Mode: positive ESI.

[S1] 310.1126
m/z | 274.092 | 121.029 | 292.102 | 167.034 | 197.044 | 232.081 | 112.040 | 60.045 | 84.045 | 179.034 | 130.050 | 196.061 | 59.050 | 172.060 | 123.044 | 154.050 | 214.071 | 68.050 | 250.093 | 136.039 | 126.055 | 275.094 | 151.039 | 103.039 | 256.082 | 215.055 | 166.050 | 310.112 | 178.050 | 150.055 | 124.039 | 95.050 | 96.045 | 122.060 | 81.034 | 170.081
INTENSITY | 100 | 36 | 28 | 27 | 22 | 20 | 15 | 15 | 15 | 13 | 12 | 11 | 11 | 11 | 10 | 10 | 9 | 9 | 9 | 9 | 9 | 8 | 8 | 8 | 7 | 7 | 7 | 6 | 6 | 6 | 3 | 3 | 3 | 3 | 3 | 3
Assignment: The precursor loses H4O2 (two waters) to 274.092. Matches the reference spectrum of N-acetylneuraminate. Formula C11H19NO9, ion [M+H]+, structure CC(=O)NC1C(O)CC(O)(C(=O)O)OC1C(O)C(O)CO. Ambiguous: Aceneuramic acid (CC(=O)NC(C(O)CC(=O)C(=O)O)C(O)C(O)C(O)CO) fits too. Class: Organic oxygen compounds > Organooxygen compounds. RT = 56 s

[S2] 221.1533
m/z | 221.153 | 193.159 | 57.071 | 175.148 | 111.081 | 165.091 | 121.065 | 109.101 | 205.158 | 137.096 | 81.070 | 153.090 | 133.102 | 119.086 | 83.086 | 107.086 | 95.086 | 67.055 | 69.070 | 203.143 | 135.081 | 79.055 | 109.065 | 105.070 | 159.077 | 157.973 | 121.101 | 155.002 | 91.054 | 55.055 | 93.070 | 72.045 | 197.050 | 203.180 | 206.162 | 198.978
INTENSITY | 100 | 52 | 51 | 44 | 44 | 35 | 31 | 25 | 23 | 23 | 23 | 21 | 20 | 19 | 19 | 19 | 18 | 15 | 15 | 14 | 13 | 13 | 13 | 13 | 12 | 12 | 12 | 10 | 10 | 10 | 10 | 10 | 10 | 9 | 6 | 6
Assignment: Peaks explained: 193.159 C13H21O+, 175.148 C13H19+, 111.081 C7H11O+, 57.071 C4H9+. Composition C14H21O2+; not identified further. Confidence 1.00. RT = 8 s

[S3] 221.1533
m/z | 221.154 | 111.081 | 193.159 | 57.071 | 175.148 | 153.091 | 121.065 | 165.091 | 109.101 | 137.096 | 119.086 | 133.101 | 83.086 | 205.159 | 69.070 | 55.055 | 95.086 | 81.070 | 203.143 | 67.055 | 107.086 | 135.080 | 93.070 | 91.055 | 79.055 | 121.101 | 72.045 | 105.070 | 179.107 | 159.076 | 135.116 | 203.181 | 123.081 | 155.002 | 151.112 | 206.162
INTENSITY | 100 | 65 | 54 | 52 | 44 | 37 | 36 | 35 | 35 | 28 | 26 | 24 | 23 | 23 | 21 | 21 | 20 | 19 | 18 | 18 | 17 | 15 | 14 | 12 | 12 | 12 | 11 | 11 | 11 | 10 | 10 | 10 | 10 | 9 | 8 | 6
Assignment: Assigned ions: 193.159 C13H21O+, 175.148 C13H19+, 153.091 C9H13O2+, 121.065 C8H9O+, 111.081 C7H11O+, 57.071 C4H9+. Composition C14H21O2+; not identified further. Confidence 1.00. RT = 54 s

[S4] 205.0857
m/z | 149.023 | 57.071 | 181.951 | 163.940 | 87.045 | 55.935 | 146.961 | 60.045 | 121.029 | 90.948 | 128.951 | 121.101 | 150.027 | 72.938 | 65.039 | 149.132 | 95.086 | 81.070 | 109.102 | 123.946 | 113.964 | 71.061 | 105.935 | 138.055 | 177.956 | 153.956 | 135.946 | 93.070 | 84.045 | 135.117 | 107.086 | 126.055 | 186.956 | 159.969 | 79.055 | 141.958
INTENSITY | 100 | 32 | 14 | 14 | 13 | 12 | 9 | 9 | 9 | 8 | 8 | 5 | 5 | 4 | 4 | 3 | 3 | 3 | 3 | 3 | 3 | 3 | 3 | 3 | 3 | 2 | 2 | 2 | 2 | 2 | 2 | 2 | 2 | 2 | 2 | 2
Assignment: Main product ions: 149.023 C8H5O3+, 57.071 C4H9+. Composition C12H13O3+; not identified further. Confidence 0.99. RT = 51 s.
Ranked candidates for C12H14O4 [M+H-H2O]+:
  0.10 Monobutyl phthalate, CCCCOC(=O)c1ccccc1C(=O)O
  0.90 something else

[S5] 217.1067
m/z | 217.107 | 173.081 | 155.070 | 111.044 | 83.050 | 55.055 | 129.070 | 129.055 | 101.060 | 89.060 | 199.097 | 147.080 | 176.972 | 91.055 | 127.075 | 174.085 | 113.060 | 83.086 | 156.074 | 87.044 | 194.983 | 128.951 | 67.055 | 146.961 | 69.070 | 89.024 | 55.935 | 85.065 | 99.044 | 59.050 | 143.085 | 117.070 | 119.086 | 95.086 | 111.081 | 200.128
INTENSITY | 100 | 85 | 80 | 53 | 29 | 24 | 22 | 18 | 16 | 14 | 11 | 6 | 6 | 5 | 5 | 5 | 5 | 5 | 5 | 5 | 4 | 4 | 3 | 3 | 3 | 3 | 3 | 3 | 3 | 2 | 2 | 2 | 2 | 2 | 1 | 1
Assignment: Peaks explained: 173.081 C8H13O4+, 155.070 C8H11O3+, 129.055 C6H9O3+, 111.044 C6H7O2+, 83.050 C5H7O+, 55.055 C4H7+. Composition C10H17O5+; not identified further. Confidence 0.99. RT = 25 s

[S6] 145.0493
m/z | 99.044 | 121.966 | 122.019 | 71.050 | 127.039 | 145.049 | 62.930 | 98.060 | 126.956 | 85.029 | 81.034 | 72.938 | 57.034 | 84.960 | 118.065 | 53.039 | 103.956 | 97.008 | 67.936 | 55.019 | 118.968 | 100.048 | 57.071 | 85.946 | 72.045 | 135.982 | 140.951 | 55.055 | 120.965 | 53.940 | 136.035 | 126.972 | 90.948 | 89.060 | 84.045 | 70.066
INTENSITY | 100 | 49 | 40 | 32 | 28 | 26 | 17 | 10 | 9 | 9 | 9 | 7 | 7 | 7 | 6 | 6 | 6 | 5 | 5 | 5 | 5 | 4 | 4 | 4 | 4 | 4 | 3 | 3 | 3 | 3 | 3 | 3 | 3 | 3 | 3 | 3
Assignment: Fragment formulas: 99.044 C5H7O2+, 71.050 C4H7O+. Composition C6H9O4+; not identified further. Possibly formed in the source. Confidence 0.99. RT = 15 s

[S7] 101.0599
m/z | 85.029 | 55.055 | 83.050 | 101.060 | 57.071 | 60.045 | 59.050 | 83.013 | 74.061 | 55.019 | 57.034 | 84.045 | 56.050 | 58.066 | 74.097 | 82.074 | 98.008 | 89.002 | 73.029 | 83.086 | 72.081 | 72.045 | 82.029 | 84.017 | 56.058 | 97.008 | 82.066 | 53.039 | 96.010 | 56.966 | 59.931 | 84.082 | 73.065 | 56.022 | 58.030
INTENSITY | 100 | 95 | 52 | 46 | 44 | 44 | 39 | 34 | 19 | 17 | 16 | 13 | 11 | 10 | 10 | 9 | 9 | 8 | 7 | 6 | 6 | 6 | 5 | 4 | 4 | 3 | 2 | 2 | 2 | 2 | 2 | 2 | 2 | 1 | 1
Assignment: Composition C5H9O2+; not identified further. Confidence 0.91. RT = 44 s.
Ranked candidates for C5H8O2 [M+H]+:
  0.16 2(3H)-Furanone, dihydro-3-methyl-, (R)-, CC1CCOC1=O
  0.11 Gamma-Valerolactone, CC1CCC(=O)O1
  0.08 CCC(=O)C(C)=O
  0.07 Acetylacetone, CC(=O)CC(C)=O
  0.06 5-valerolactone, O=C1CCCCO1
  0.52 something else

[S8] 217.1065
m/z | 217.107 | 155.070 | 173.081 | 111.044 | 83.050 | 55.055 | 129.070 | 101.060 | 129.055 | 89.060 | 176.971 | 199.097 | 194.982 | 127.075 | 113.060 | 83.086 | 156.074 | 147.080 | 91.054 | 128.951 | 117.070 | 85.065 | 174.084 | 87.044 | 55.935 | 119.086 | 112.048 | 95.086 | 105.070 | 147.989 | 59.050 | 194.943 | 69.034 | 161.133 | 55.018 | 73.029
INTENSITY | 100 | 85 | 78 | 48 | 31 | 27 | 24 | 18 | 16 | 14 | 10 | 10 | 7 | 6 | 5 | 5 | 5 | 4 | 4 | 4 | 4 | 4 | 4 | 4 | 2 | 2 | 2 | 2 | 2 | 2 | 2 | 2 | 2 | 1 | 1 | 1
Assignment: Fragments: 173.081 C8H13O4+, 155.070 C8H11O3+, 111.044 C6H7O2+. Composition C10H17O5+; not identified further. Confidence 0.99. RT = 2 s

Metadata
This injection: run type: blank
Project: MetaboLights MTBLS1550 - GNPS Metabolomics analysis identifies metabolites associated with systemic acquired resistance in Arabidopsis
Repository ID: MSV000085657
